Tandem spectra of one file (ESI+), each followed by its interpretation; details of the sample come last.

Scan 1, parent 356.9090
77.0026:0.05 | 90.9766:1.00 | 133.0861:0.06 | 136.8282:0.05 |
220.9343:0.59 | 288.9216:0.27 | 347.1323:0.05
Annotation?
Unknown. Retention 158 s.

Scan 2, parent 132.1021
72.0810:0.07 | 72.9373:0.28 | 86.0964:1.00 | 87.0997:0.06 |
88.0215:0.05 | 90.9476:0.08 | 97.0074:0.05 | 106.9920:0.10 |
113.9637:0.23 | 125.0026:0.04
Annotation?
Likely formula C6H13NO2 ([M+H]+, ion C6H14NO2+). Estimated probability 0.99. Retention 22 s.
Possible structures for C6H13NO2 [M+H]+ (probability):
- Leucine, CC(C)CC(N)C(=O)O, p=0.29
- Isoleucine, CCC(C)C(N)C(=O)O, p=0.12
- Norleucine, CCCCC(N)C(=O)O, p=0.05
- none of these, p=0.54
Peak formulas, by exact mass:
- 72.0810 C4H10N+ (loss of C2H4O2)
- 86.0964 C5H12N+ (loss of CH2O2)

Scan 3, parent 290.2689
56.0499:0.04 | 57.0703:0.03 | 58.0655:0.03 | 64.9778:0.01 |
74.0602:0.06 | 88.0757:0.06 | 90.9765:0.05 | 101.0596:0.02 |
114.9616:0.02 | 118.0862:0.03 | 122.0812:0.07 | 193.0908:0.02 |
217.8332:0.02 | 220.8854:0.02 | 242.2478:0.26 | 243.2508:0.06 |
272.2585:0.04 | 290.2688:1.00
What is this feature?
Likely formula C16H35NO3 ([M+H]+, ion C16H36NO3+). Estimated probability 0.89. Retention 258 s.
Possible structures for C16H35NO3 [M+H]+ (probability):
- N,N-bis(2-hydroxyethyl)dodecan-1-amine oxide, CCCCCCCCCCCC[N+]([O-])(CCO)CCO, p=0.49
- none of these, p=0.51
Peak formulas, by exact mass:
- 56.0499 C3H6N+
- 57.0703 C4H9+
- 58.0655 C3H8N+
- 74.0602 C3H8NO+
- 88.0757 C4H10NO+
- 101.0596 C5H9O2+
- 118.0862 C5H12NO2+
- 122.0812 C4H12NO3+
- 242.2478 C15H32NO+ (loss of CH4O2)
- 272.2585 C16H34NO2+ (loss of H2O)
- 290.2688 C16H36NO3+ precursor

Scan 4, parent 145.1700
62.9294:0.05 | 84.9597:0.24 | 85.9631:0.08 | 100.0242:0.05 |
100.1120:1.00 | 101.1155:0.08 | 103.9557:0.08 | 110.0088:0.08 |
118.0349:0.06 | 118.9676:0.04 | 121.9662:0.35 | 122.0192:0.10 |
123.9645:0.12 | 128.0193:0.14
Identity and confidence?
Likely formula C8H20N2 ([M+H]+, ion C8H21N2+). Likely class: Organonitrogen compounds. Estimated probability 0.91. Retention 104 s.
Possible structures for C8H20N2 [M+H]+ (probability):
- N,N'-diethylbutane-1,4-diamine, CCNCCCCNCC, p=0.27
- none of these, p=0.73
Peak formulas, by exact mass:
- 100.1120 C6H14N+ (loss of C2H7N)

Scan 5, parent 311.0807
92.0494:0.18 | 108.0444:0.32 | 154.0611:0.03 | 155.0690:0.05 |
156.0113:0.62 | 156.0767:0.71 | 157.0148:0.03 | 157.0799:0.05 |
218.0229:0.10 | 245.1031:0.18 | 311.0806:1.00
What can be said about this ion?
Sulfadimethoxine, C12H14N4O4S, [M+H]+, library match (level 2). SMILES c1(S(=O)(=O)Nc2cc(OC)nc(OC)n2)ccc(N)cc1 Alternative with the same formula: Sulfadoxine (COc1ncnc(NS(=O)(=O)c2ccc(N)cc2)c1OC). Retention 203 s.
Peak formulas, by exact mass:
- 92.0494 C6H6N+
- 108.0444 C6H6NO+
- 154.0611 C6H8N3O2+
- 156.0113 C6H6NO2S+
- 156.0767 C6H10N3O2+
- 218.0229 C6H8N3O4S+ (loss of C6H7N)
- 245.1031 C12H13N4O2+ (loss of H2O2S)
- 311.0806 C12H15N4O4S+ precursor

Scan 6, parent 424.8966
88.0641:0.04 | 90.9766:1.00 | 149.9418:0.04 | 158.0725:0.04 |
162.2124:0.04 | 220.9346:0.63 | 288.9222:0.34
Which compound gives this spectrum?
No confident match or formula. Retention 220 s.

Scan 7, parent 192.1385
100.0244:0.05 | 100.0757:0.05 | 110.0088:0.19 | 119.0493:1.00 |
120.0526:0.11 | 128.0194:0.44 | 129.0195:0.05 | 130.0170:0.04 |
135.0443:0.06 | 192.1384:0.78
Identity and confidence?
The ion is C12H18NO+. Likely class: Benzene and substituted derivatives. Estimated probability 1.00. Retention 238 s.
Peak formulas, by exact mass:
- 100.0757 C5H10NO+ (loss of C7H8)
- 119.0493 C8H7O+ (loss of C4H11N)
- 192.1384 C12H18NO+ precursor

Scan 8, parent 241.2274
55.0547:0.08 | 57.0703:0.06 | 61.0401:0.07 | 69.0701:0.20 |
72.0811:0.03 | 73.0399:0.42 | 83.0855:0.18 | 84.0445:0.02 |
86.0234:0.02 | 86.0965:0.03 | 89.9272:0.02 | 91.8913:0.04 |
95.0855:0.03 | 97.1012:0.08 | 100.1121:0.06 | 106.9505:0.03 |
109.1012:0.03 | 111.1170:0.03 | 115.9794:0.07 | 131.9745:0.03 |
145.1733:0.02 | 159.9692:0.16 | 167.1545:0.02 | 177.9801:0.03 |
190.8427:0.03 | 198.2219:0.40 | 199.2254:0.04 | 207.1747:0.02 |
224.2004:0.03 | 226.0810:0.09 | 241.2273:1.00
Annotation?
Likely formula C14H28N2O ([M+H]+, ion C14H29N2O+). Estimated probability 0.89. Retention 267 s.
Possible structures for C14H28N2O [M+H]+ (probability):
- 5,5-dipentyl-1,3-diazinan-2-one, CCCCCC1(CCCCC)CNC(=O)NC1, p=0.08
- 4-undecylimidazolidin-2-one, CCCCCCCCCCCC1CNC(=O)N1, p=0.08
- none of these, p=0.84
Peak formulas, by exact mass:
- 55.0547 C4H7+
- 57.0703 C4H9+
- 69.0701 C5H9+
- 72.0811 C4H10N+
- 73.0399 C2H5N2O+
- 83.0855 C6H11+
- 84.0445 C4H6NO+
- 86.0965 C5H12N+
- 95.0855 C7H11+
- 97.1012 C7H13+
- 100.1121 C6H14N+
- 109.1012 C8H13+
- 111.1170 C8H15+
- 167.1545 C10H19N2+ (loss of C4H10O)
- 198.2219 C13H28N+ (loss of HNCO)
- 224.2004 C14H26NO+ (loss of NH3)
- 241.2273 C14H29N2O+ precursor

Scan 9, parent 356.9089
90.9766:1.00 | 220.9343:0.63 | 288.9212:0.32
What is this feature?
Unassigned. Retention 230 s.

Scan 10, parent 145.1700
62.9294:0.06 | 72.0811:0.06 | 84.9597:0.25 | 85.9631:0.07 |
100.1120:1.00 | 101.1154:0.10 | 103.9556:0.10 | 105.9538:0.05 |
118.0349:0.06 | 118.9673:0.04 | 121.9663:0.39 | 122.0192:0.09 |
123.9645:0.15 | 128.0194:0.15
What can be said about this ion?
Likely formula C8H20N2 ([M+H]+, ion C8H21N2+). Estimated probability 0.91. Retention 62 s.
Possible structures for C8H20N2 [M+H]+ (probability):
- N,N'-diethylbutane-1,4-diamine, CCNCCCCNCC, p=0.27
- none of these, p=0.73
Peak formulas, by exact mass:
- 72.0811 C4H10N+ (loss of C4H11N)
- 100.1120 C6H14N+ (loss of C2H7N)

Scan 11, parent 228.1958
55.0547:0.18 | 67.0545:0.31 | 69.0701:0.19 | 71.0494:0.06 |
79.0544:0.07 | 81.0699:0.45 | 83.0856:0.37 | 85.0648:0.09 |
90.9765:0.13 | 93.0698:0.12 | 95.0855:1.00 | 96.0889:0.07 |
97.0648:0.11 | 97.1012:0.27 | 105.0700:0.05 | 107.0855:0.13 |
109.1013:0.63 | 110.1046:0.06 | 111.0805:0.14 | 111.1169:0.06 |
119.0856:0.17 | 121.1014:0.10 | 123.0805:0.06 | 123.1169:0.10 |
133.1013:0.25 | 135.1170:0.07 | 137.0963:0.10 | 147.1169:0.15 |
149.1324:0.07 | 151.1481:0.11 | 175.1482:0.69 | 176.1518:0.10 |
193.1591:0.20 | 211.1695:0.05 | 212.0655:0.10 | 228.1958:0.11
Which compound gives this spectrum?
The ion is C13H26NO2+. Estimated probability 1.00. Retention 247 s.
Peak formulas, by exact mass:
- 55.0547 C4H7+
- 67.0545 C5H7+
- 69.0701 C5H9+
- 71.0494 C4H7O+
- 79.0544 C6H7+
- 81.0699 C6H9+
- 83.0856 C6H11+
- 85.0648 C5H9O+
- 93.0698 C7H9+
- 95.0855 C7H11+
- 97.0648 C6H9O+
- 97.1012 C7H13+
- 105.0700 C8H9+
- 107.0855 C8H11+
- 109.1013 C8H13+
- 111.0805 C7H11O+
- 111.1169 C8H15+
- 119.0856 C9H11+
- 121.1014 C9H13+
- 123.0805 C8H11O+
- 123.1169 C9H15+
- 133.1013 C10H13+ (loss of C3H13NO2)
- 135.1170 C10H15+ (loss of C3H11NO2)
- 147.1169 C11H15+ (loss of C2H11NO2)
- 149.1324 C11H17+ (loss of C2H9NO2)
- 151.1481 C11H19+ (loss of C2H7NO2)
- 175.1482 C13H19+ (loss of 2 H2O + NH3)
- 193.1591 C13H21O+ (loss of H2O + NH3)
- 211.1695 C13H23O2+ (loss of NH3)
- 228.1958 C13H26NO2+ precursor

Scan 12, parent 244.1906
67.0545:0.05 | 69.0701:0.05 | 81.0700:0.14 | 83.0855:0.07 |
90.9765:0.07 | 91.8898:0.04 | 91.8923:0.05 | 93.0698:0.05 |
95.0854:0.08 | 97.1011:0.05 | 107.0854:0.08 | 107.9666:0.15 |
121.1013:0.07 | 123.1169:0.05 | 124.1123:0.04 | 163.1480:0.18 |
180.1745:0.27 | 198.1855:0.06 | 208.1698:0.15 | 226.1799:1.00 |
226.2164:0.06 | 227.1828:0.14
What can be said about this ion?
Likely formula C13H25NO3 ([M+H]+, ion C13H26NO3+). Estimated probability 0.95. Retention 230 s.
Possible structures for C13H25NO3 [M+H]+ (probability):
- 13-amino-13-oxotridecanoic acid, NC(=O)CCCCCCCCCCCC(=O)O (in silico), p=0.21
- none of these, p=0.79
Peak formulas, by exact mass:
- 67.0545 C5H7+
- 69.0701 C5H9+
- 81.0700 C6H9+
- 83.0855 C6H11+
- 93.0698 C7H9+
- 95.0854 C7H11+
- 97.1011 C7H13+
- 107.0854 C8H11+
- 121.1013 C9H13+
- 123.1169 C9H15+
- 124.1123 C8H14N+
- 163.1480 C12H19+ (loss of CH7NO3)
- 180.1745 C12H22N+ (loss of CH2O2 + H2O)
- 198.1855 C12H24NO+ (loss of CH2O2)
- 208.1698 C13H22NO+ (loss of 2 H2O)
- 226.1799 C13H24NO2+ (loss of H2O)

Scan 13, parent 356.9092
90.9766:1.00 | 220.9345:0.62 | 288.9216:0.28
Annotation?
No annotation. Retention 240 s.

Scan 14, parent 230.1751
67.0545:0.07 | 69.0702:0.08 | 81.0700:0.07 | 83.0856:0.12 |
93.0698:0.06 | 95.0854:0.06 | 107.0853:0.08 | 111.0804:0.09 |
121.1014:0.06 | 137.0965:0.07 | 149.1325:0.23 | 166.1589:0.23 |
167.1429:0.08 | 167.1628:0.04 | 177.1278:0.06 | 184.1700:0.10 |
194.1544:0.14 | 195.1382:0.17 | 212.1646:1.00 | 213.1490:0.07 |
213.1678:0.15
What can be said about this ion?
Likely formula C12H23NO3 ([M+H]+, ion C12H24NO3+). Estimated probability 0.96. Retention 212 s.
Possible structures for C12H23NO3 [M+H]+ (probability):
- 12-amino-12-oxododecanoic acid, NC(=O)CCCCCCCCCCC(=O)O (in silico), p=0.21
- none of these, p=0.79
Peak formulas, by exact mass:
- 67.0545 C5H7+
- 69.0702 C5H9+
- 81.0700 C6H9+
- 83.0856 C6H11+
- 93.0698 C7H9+
- 95.0854 C7H11+
- 107.0853 C8H11+
- 111.0804 C7H11O+
- 121.1014 C9H13+
- 137.0965 C9H13O+ (loss of C3H11NO2)
- 149.1325 C11H17+ (loss of CH7NO3)
- 166.1589 C11H20N+ (loss of CH2O2 + H2O)
- 167.1429 C11H19O+ (loss of CH5NO2)
- 177.1278 C12H17O+ (loss of 2 H2O + NH3)
- 184.1700 C11H22NO+ (loss of CH2O2)
- 194.1544 C12H20NO+ (loss of 2 H2O)
- 195.1382 C12H19O2+ (loss of H2O + NH3)
- 212.1646 C12H22NO2+ (loss of H2O)
- 213.1490 C12H21O3+ (loss of NH3)

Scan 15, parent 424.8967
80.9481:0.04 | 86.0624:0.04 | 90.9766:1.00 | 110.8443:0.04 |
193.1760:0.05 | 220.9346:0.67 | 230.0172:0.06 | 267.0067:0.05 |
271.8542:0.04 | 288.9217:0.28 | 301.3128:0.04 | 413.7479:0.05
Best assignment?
No confident match or formula. Retention 263 s.

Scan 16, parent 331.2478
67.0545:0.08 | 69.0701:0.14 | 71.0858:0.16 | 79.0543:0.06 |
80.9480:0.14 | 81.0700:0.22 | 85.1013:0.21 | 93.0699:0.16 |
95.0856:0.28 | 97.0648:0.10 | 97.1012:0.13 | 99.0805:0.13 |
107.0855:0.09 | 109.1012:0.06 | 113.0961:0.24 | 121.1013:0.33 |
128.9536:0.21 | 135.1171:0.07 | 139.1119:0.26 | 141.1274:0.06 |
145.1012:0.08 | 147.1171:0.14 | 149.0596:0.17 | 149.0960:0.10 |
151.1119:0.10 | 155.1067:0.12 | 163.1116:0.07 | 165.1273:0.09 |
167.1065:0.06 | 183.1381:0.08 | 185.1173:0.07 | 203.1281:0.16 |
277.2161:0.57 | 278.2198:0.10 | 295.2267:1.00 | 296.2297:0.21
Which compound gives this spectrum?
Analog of FA 18:1;O2; mass difference +15.9949, +O. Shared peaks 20, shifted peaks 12. Formula C18H34O5, [M+H]+. The scaffold is a hypothesis. Retention 245 s.
Peak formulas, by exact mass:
- 67.0545 C5H7+
- 69.0701 C5H9+
- 71.0858 C5H11+
- 79.0543 C6H7+
- 81.0700 C6H9+
- 85.1013 C6H13+
- 93.0699 C7H9+
- 95.0856 C7H11+
- 97.0648 C6H9O+
- 97.1012 C7H13+
- 99.0805 C6H11O+
- 107.0855 C8H11+
- 109.1012 C8H13+
- 113.0961 C7H13O+
- 121.1013 C9H13+
- 135.1171 C10H15+
- 139.1119 C9H15O+
- 145.1012 C11H13+
- 147.1171 C11H15+
- 149.0596 C9H9O2+
- 149.0960 C10H13O+
- 151.1119 C10H15O+
- 163.1116 C11H15O+
- 165.1273 C11H17O+
- 167.1065 C10H15O2+
- 183.1381 C11H19O2+
- 203.1281 C10H19O4+
- 277.2161 C18H29O2+ (loss of 3 H2O)
- 295.2267 C18H31O3+ (loss of 2 H2O)

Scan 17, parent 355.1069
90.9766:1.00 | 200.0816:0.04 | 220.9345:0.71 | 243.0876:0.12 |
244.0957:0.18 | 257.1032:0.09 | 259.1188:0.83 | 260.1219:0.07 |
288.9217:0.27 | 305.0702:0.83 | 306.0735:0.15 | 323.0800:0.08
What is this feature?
Unknown. Retention 224 s.

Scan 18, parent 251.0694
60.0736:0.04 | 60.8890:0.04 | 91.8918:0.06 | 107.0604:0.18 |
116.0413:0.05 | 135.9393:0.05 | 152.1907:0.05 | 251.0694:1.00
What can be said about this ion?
Not annotated. Retention 67 s.

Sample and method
MS platform: Q Exactive
Run type: pooled QC
Project: Mice GI lumen contents
